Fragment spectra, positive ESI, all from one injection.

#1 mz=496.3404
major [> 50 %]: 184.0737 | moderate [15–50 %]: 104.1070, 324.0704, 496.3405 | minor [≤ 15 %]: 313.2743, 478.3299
LPC 16:0, C24H50NO7P, [M+H]+; lysophosphatidylcholine by its class-specific fragments. The spectrum gives chain length, not branching or attachment site. Retention 456 s.
Peaks:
104.1070 C5H14NO+
184.0737 C5H15NO4P+
478.3299 C24H49NO6P+ (H2O lost)
496.3405 C24H51NO7P+ precursor

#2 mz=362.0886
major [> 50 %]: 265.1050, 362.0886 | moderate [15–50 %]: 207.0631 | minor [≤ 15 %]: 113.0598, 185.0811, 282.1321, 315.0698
C12H21NO8S, seen as [M+Na]+. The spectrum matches topiramate, O1C2C(COC3(COS(N)(=O)=O)OC(C)(C)OC23)OC1(C)C (MSI level 2). Regioisomers cannot be ruled out by MS2. Belongs to Organoheterocyclic compounds / Dioxolopyrans. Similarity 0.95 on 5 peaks. Retention 178 s.
Peaks:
113.0598 C6H9O2+
185.0811 C9H13O4+
207.0631 C9H12NaO4+
265.1050 C12H18NaO5+ (H3NO3S lost)
282.1321 C12H21NNaO5+ (SO3 lost)
362.0886 C12H21NNaO8S+ precursor

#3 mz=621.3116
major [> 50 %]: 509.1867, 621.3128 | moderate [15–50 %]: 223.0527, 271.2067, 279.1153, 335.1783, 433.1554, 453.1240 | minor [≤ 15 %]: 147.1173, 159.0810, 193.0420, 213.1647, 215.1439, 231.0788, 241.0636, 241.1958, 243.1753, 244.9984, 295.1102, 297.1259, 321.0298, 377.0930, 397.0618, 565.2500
Likely formula C33H50O7P2 ([M+H]+, ion C33H51O7P2+). Likely class: Benzene and substituted derivatives. Retention 720 s.
Peaks:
147.1173 C11H15+
159.0810 C11H11O+
213.1647 C16H21+
215.1439 C15H19O+
223.0527 C11H12O3P+
241.0636 C11H14O4P+
241.1958 C18H25+
243.1753 C17H23O+
244.9984 C5H11O7P2+
271.2067 C19H27O+
279.1153 C15H20O3P+
297.1259 C15H22O4P+
335.1783 C19H28O3P+
377.0930 C15H23O7P2+
397.0618 C17H19O7P2+
433.1554 C19H31O7P2+
453.1240 C21H27O7P2+
509.1867 C25H35O7P2+
565.2500 C29H43O7P2+ (C4H8 lost)
621.3128 C33H51O7P2+ precursor
Chance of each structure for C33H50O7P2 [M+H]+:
CC(C)(C)c1ccc(OP2OCC3(CO2)COP(=O)(Oc2ccc(C(C)(C)C)cc2C(C)(C)C)OC3)c(C(C)(C)C)c1 0.30
CC(C)(C)c1ccc(OP2(=O)OCC3(CO2)COP(=O)(c2ccc(C(C)(C)C)cc2C(C)(C)C)OC3)c(C(C)(C)C)c1 (in silico) 0.04
not listed 0.66

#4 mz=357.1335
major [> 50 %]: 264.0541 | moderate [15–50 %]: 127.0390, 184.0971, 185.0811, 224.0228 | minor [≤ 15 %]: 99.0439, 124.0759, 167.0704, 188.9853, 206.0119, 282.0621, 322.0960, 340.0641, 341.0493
C12H21NO8S, seen as [M+NH4]+. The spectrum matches topiramate, CC1(C)OC2COC3(COS(N)(=O)=O)OC(C)(C)OC3C2O1 (MSI level 2). A positional isomer or stereoisomer could give the same spectrum. Belongs to Dioxolopyrans. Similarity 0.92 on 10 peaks. Retention 179 s.
Peaks:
99.0439 C5H7O2+
127.0390 C6H7O3+
167.0704 C9H11O3+
184.0971 C9H14NO3+
185.0811 C9H13O4+
224.0228 C6H10NO6S+
264.0541 C9H14NO6S+ (C3H11NO2 lost)
322.0960 C12H20NO7S+ (H2O + NH3 lost)

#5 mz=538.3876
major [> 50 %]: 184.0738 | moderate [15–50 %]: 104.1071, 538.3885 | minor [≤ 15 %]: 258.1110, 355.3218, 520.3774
Fragments are those of a lysophosphatidylcholine. Mass fits LPC 19:0, C27H56NO7P, as [M+H]+. Branching and the place of the chain on the backbone are not determined. Retention 591 s.
Peaks:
104.1071 C5H14NO+
184.0738 C5H15NO4P+
520.3774 C27H55NO6P+ (H2O lost)
538.3885 C27H57NO7P+ precursor

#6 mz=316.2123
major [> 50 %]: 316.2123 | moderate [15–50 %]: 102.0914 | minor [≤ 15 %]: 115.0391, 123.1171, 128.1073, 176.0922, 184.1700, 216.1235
Likely formula C16H29NO5 ([M+H]+, ion C16H30NO5+). Likely class: Fatty Acyls. Retention 180 s.
Peaks:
102.0914 C5H12NO+
115.0391 C5H7O3+
123.1171 C9H15+
128.1073 C7H14NO+
176.0922 C7H14NO4+
184.1700 C11H22NO+
216.1235 C10H18NO4+
316.2123 C16H30NO5+ precursor
Chance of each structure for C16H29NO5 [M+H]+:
COC(=O)CCC(=O)OCCN1C(C)(C)CC(O)CC1(C)C 0.11
CC1(C)CC(OC(=O)CCCC(=O)O)CC(C)(C)N1CCO (in silico) 0.03
COC(=O)CCC(=O)OC1CC(C)(C)N(CCO)C(C)(C)C1 (in silico) 0.03
not listed 0.83

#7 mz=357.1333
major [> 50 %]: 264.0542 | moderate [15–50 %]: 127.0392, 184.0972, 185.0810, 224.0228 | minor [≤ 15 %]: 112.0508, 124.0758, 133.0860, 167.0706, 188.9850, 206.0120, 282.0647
[M+NH4]+ of topiramate (C12H21NO8S); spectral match. CC1(C)OC2COC3(COS(N)(=O)=O)OC(C)(C)OC3C2O1 Stereochemistry is not determined. (Dioxolopyrans). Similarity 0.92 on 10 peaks. Retention 143 s.
Peaks:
127.0392 C6H7O3+
167.0706 C9H11O3+
184.0972 C9H14NO3+
185.0810 C9H13O4+
224.0228 C6H10NO6S+
264.0542 C9H14NO6S+ (C3H11NO2 lost)
282.0647 C9H16NO7S+ (C3H9NO lost)

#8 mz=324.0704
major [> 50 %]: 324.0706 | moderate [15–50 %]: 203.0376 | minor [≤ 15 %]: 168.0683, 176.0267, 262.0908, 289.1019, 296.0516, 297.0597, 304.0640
Composition C18H12ClFN3+; not identified further. Likely class: Benzodiazepines. Retention 670 s.
Peaks:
176.0267 C10H7ClN+
203.0376 C11H8ClN2+
296.0516 C17H10ClFN2+•
297.0597 C17H11ClFN2+ (HCN lost)
304.0640 C18H11ClN3+ (HF lost)
324.0706 C18H12ClFN3+ precursor

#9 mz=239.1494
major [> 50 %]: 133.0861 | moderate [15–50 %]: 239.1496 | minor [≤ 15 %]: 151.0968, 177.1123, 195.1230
C10H22O6, seen as [M+H]+; assigned to pentaethylene glycol, OCCOCCOCCOCCOCCO. Likely class: Organooxygen compounds. Retention 143 s.
Peaks:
133.0861 C6H13O3+ (*CCOCCOCCO)
151.0968 C6H15O4+ (*OCCOCCOCCO)
177.1123 C8H17O4+ (*CCOCCOCCOCCO)
195.1230 C8H19O5+ (C2H4O lost)
239.1496 C10H23O6+ precursor
Chance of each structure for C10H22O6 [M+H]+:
pentaethylene glycol, OCCOCCOCCOCCOCCO 0.93
not listed 0.07

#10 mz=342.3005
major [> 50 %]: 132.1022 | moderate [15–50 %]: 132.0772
Likely formula C20H39NO3 ([M+H]+, ion C20H40NO3+). Likely class: Carboxylic acids and derivatives. Retention 376 s.
Peaks:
132.1022 C6H14NO2+
Chance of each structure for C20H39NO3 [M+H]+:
Leu-C14:0, CCCCCCCCCCCCCC(=O)NC(CC(C)C)C(=O)O 0.09
3-methyl-2-(tetradecanoylamino)pentanoic acid, CCCCCCCCCCCCCC(=O)NC(C(=O)O)C(C)CC 0.04
not listed 0.87

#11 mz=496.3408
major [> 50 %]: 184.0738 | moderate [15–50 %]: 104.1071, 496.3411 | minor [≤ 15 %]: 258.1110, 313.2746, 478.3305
Level 3: LPC 16:0 | C24H50NO7P | [M+H]+. The spectrum gives chain length, not branching or attachment site. Retention 445 s.
Peaks:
104.1071 C5H14NO+
184.0738 C5H15NO4P+
313.2746 C19H37O3+
478.3305 C24H49NO6P+ (H2O lost)
496.3411 C24H51NO7P+ precursor

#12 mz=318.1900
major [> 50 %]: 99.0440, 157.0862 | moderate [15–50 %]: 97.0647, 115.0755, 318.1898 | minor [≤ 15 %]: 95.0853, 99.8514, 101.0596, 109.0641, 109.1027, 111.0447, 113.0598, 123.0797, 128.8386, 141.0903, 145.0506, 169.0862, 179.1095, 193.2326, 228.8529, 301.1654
Likely formula C15H24O6 ([M+NH4]+, ion C15H28NO6+). Retention 122 s.
Peaks:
95.0853 C7H11+
97.0647 C6H9O+
99.0440 C5H7O2+
101.0596 C5H9O2+
109.0641 C7H9O+
113.0598 C6H9O2+
115.0755 C6H11O2+
123.0797 C8H11O+
145.0506 C6H9O4+
157.0862 C8H13O3+
169.0862 C9H13O3+
301.1654 C15H25O6+ (NH3 lost)
318.1898 C15H28NO6+ precursor

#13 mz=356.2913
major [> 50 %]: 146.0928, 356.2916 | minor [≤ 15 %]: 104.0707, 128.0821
Likely formula C19H37N3O3 ([M+H]+, ion C19H38N3O3+). Retention 495 s.
Peaks:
104.0707 C4H10NO2+
128.0821 C5H10N3O+
146.0928 C5H12N3O2+
356.2916 C19H38N3O3+ precursor
Chance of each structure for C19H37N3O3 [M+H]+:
CCCCCCCCCCCCCC(=O)NC(=N)N(C)CC(=O)OC (in silico) 0.15
not listed 0.85

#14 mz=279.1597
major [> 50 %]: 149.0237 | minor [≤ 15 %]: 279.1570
Likely formula C16H22O4 ([M+H]+, ion C16H23O4+). Likely class: Benzene and substituted derivatives. Retention 573 s.
Peaks:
149.0237 C8H5O3+
279.1570 C16H23O4+ precursor
Chance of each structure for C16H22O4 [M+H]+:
Dibutyl phthalate, CCCCOC(=O)c1ccccc1C(=O)OCCCC 0.47
Octyl hydrogen phthalate, CCCCCCCCOC(=O)c1ccccc1C(=O)O 0.06
Diisobutyl phthalate, CC(C)COC(=O)c1ccccc1C(=O)OCC(C)C 0.05
not listed 0.42

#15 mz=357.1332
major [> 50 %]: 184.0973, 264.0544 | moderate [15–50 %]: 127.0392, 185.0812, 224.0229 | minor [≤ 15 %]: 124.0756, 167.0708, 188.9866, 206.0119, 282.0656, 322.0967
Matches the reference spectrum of topiramate. Formula C12H21NO8S, ion [M+NH4]+, structure CC1(C)OC2COC3(COS(N)(=O)=O)OC(C)(C)OC3C2O1. Isomers are not excluded. Class: Organoheterocyclic compounds > Dioxolopyrans. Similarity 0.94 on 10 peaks. Retention 169 s.
Peaks:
127.0392 C6H7O3+
167.0708 C9H11O3+
184.0973 C9H14NO3+
185.0812 C9H13O4+
224.0229 C6H10NO6S+
264.0544 C9H14NO6S+ (C3H11NO2 lost)
282.0656 C9H16NO7S+ (C3H9NO lost)
322.0967 C12H20NO7S+ (H2O + NH3 lost)

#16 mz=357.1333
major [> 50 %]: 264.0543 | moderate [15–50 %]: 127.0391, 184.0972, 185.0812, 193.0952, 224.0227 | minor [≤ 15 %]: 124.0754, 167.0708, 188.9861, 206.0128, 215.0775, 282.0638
[M+NH4]+ of topiramate (C12H21NO8S); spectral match. C12(COS(N)(=O)=O)OCC3OC(C)(C)OC3C1OC(C)(C)O2 Regioisomers cannot be ruled out by MS2. (Dioxolopyrans). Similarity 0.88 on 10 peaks. Retention 151 s.
Peaks:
127.0391 C6H7O3+
167.0708 C9H11O3+
184.0972 C9H14NO3+
185.0812 C9H13O4+
224.0227 C6H10NO6S+
264.0543 C9H14NO6S+ (C3H11NO2 lost)
282.0638 C9H16NO7S+ (C3H9NO lost)

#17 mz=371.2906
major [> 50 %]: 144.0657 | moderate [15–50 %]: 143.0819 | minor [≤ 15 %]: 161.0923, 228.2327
Likely formula C20H38N2O4 ([M+H]+, ion C20H39N2O4+). Likely class: Carboxylic acids and derivatives. Retention 408 s.
Peaks:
143.0819 C6H11N2O2+
144.0657 C6H10NO3+
161.0923 C6H13N2O3+
228.2327 C14H30NO+
Chance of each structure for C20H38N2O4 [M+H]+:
CCCCCCCCCCCCCC(=O)NC(CCC(N)=O)C(=O)OC (in silico) 0.23
not listed 0.77

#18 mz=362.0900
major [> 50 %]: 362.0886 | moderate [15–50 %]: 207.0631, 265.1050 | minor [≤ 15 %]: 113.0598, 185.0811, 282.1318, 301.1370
[M+Na]+, C12H21NO8S, CC1(C)OC2COC3(COS(N)(=O)=O)OC(C)(C)OC3C2O1, topiramate [level 2] Stereochemistry is not determined. (Organoheterocyclic compounds > Dioxolopyrans). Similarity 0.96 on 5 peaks. Retention 152 s.
Peaks:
113.0598 C6H9O2+
185.0811 C9H13O4+
207.0631 C9H12NaO4+
265.1050 C12H18NaO5+ (H3NO3S lost)
282.1318 C12H21NNaO5+ (SO3 lost)
362.0886 C12H21NNaO8S+ precursor

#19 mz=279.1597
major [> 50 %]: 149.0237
Likely formula C16H22O4 ([M+H]+, ion C16H23O4+). Likely class: Benzene and substituted derivatives. Retention 346 s.
Peaks:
149.0237 C8H5O3+
Chance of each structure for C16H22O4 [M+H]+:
Dibutyl phthalate, CCCCOC(=O)c1ccccc1C(=O)OCCCC 0.33
Diisobutyl phthalate, CC(C)COC(=O)c1ccccc1C(=O)OCC(C)C 0.05
Octyl hydrogen phthalate, CCCCCCCCOC(=O)c1ccccc1C(=O)O 0.05
not listed 0.57

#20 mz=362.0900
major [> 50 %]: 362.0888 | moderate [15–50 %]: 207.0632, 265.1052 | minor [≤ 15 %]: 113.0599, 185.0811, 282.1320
Putatively topiramate (C12H21NO8S, [M+Na]+): CC1(C)OC2COC3(COS(N)(=O)=O)OC(C)(C)OC3C2O1 No standard was run, so an isomer is possible. Belongs to Organoheterocyclic compounds / Dioxolopyrans. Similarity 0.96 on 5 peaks. Retention 161 s.
Peaks:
113.0599 C6H9O2+
185.0811 C9H13O4+
207.0632 C9H12NaO4+
265.1052 C12H18NaO5+ (H3NO3S lost)
282.1320 C12H21NNaO5+ (SO3 lost)
362.0888 C12H21NNaO8S+ precursor

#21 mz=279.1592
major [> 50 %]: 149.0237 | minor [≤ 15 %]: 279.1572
Likely formula C16H22O4 ([M+H]+, ion C16H23O4+). Likely class: Benzene and substituted derivatives. Retention 618 s.
Peaks:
149.0237 C8H5O3+
279.1572 C16H23O4+ precursor
Chance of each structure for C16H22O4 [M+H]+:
Dibutyl phthalate, CCCCOC(=O)c1ccccc1C(=O)OCCCC 0.30
Octyl hydrogen phthalate, CCCCCCCCOC(=O)c1ccccc1C(=O)O 0.06
Diisobutyl phthalate, CC(C)COC(=O)c1ccccc1C(=O)OCC(C)C 0.06
not listed 0.58

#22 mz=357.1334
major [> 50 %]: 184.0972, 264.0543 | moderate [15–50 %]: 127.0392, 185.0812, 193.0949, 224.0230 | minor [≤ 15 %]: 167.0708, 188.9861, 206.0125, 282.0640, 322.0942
[M+NH4]+ of topiramate (C12H21NO8S); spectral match. CC1(C)OC2COC3(COS(N)(=O)=O)OC(C)(C)OC3C2O1 A positional isomer or stereoisomer could give the same spectrum. (Dioxolopyrans). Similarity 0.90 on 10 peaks. Retention 160 s.
Peaks:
127.0392 C6H7O3+
167.0708 C9H11O3+
184.0972 C9H14NO3+
185.0812 C9H13O4+
224.0230 C6H10NO6S+
264.0543 C9H14NO6S+ (C3H11NO2 lost)
282.0640 C9H16NO7S+ (C3H9NO lost)

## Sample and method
Acquired on: LTQ Velos ETD
Preparation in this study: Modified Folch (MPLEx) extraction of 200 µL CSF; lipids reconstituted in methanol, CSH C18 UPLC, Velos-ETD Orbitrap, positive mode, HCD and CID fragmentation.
Method: lipidomics LC-MS/MS positive mode
Run type: pooled QC
Project: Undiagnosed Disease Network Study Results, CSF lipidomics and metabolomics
